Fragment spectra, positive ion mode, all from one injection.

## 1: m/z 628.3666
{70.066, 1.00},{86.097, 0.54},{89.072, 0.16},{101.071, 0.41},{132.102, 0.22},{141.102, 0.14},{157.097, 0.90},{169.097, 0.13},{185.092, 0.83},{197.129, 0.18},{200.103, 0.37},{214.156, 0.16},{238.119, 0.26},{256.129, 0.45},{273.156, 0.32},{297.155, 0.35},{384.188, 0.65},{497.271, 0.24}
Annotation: Likely formula C28H49N7O9 ([M+H]+, ion C28H50N7O9+). Class: Polypeptides. RT = 174 s.
Annotated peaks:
- m/z 70.066 C4H8N+
- m/z 86.097 C5H12N+
- m/z 89.072 C3H9N2O+
- m/z 101.071 C4H9N2O+
- m/z 132.102 C6H14NO2+
- m/z 141.102 C7H13N2O+
- m/z 157.097 C7H13N2O2+
- m/z 169.097 C8H13N2O2+
- m/z 185.092 C8H13N2O3+
- m/z 197.129 C10H17N2O2+
- m/z 200.103 C8H14N3O3+
- m/z 214.156 C10H20N3O2+
- m/z 238.119 C11H16N3O3+
- m/z 256.129 C11H18N3O4+
- m/z 273.156 C11H21N4O4+
- m/z 297.155 C12H25O8+
- m/z 384.188 C16H26N5O6+

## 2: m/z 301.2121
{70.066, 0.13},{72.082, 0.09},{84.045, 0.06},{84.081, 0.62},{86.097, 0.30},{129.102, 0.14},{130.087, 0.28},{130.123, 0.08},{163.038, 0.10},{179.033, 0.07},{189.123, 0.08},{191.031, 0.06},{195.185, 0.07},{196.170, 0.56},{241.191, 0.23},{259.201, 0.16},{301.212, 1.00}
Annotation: Likely formula C15H28N2O4 ([M+H]+, ion C15H29N2O4+). Class: Carboxylic acids and derivatives. RT = 147 s.
Annotated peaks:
- m/z 70.066 C4H8N+
- m/z 72.082 C4H10N+
- m/z 84.045 C4H6NO+
- m/z 84.081 C5H10N+
- m/z 86.097 C5H12N+
- m/z 129.102 C6H13N2O+ (loss of C9H16O3)
- m/z 130.087 C6H12NO2+ (loss of C9H17NO2)
- m/z 130.123 C7H16NO+ (loss of C8H13NO3)
- m/z 163.038 C9H7O3+ (loss of C6H22N2O)
- m/z 189.123 C8H17N2O3+ (loss of C7H12O)
- m/z 196.170 C12H22NO+ (loss of C3H7NO3)
- m/z 241.191 C13H25N2O2+ (loss of C2H4O2)
- m/z 259.201 C13H27N2O3+ (loss of C2H2O)
- m/z 301.212 C15H29N2O4+ (precursor)
Ranked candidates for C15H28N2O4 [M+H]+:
- CCCCCCC(=O)NCCCCC(NC(C)=O)C(=O)O (in silico), p=15%
- CC(=O)CCCCCNCCCCC(NC(C)=O)C(=O)O (in silico), p=3%
- other, p=82%

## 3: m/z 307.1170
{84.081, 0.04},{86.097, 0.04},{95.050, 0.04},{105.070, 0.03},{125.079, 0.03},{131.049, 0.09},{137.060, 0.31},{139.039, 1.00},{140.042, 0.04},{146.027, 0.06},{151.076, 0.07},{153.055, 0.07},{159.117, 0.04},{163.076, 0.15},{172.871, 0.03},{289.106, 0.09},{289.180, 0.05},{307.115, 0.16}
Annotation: Likely formula C16H18O6 ([M+H]+, ion C16H19O6+). Class: Linear 1,3-diarylpropanoids. RT = 175 s.
Annotated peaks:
- m/z 131.049 C9H7O+ (loss of C7H12O5)
- m/z 137.060 C8H9O2+ (loss of C8H10O4)
- m/z 139.039 C7H7O3+ (loss of C9H12O3)
- m/z 151.076 C9H11O2+ (loss of C7H8O4)
- m/z 153.055 C8H9O3+ (loss of C8H10O3)
- m/z 159.117 C12H15+ (loss of C4H4O6)
- m/z 163.076 C10H11O2+ (loss of C6H8O4)
- m/z 307.115 C16H19O6+ (precursor)
Ranked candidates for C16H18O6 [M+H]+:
- COc1cc(CC(O)Cc2c(O)cc(O)cc2O)ccc1O (in silico), p=18%
- COc1ccc(C(CCO)c2c(O)cc(O)cc2O)cc1O, p=5%
- other, p=77%

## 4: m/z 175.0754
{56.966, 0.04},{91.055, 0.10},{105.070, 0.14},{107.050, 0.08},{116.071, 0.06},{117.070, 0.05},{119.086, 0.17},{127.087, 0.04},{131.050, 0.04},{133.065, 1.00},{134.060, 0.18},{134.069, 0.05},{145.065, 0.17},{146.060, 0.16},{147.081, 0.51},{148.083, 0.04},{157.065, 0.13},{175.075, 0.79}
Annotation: The ion is C11H11O2+. RT = 143 s.
Annotated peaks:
- m/z 91.055 C7H7+ (loss of C4H4O2)
- m/z 105.070 C8H9+ (loss of C3H2O2)
- m/z 107.050 C7H7O+ (loss of C4H4O)
- m/z 117.070 C9H9+ (loss of C2H2O2)
- m/z 119.086 C9H11+ (loss of C2O2)
- m/z 131.050 C9H7O+ (loss of C2H4O)
- m/z 133.065 C9H9O+ (loss of C2H2O)
- m/z 145.065 C10H9O+ (loss of CH2O)
- m/z 147.081 C10H11O+ (loss of CO)
- m/z 157.065 C11H9O+ (loss of H2O)
- m/z 175.075 C11H11O2+ (precursor)

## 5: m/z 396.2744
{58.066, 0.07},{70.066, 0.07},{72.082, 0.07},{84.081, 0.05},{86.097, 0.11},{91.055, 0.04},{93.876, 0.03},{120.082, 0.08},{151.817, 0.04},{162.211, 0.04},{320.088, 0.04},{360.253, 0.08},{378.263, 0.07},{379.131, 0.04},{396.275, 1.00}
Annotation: The ion is C22H38NO5+. RT = 171 s.
Annotated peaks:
- m/z 58.066 C3H8N+
- m/z 70.066 C4H8N+
- m/z 72.082 C4H10N+
- m/z 84.081 C5H10N+
- m/z 86.097 C5H12N+
- m/z 91.055 C7H7+
- m/z 120.082 C8H10N+
- m/z 396.275 C22H38NO5+ (precursor)

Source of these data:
Species: Rattus norvegicus
Acquired on: Q Exactive
Run details: time: time point 2; strain: Sprague Dawley; method: C18 reverse phase, positive mode, Q Exactive; material: feces; latitude and longitude as deposited: 42.06 N, 87.67 W; extract: methanol-water methanol-water (1:1); treatment: prebiotic diet (GOS and polydextrose)
Data set: ONR Primary - Stool and Plasma
